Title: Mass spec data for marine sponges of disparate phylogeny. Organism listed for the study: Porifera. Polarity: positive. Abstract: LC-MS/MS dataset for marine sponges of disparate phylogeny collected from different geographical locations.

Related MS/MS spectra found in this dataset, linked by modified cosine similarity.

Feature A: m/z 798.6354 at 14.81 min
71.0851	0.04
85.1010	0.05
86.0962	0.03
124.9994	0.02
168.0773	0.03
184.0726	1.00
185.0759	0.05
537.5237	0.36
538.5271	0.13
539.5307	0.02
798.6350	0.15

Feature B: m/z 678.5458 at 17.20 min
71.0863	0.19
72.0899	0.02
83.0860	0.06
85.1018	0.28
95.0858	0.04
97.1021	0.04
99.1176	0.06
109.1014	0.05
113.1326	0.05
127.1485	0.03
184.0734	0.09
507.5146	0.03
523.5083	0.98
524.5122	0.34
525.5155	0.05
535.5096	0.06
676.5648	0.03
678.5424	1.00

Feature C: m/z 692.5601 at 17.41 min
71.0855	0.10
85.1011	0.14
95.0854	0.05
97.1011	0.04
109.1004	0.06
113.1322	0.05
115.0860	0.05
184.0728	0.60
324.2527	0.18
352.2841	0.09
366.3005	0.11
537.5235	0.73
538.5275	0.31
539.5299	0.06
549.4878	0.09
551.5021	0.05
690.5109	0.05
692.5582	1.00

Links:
A = C +C8H10 (106.0753)
C = B +CH2 (14.0143)

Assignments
A: ether phosphatidylcholine; PC O-38:3; C46H88NO7P; [M+H]+.
C: [M+H]+ of PC O-30:0, C38H78NO7P (rule-based lipid annotation). Sum composition; the individual chains are not resolved.
B: Assigned ions: 523.5083 C34H67O3+, 184.0734 C5H15NO4P+, 85.1018 C6H13+, 71.0863 C5H11+. C37H77NO7P+ fits the precursor and fragments; [M+H]+ of C37H76NO7P. Structure not assigned.
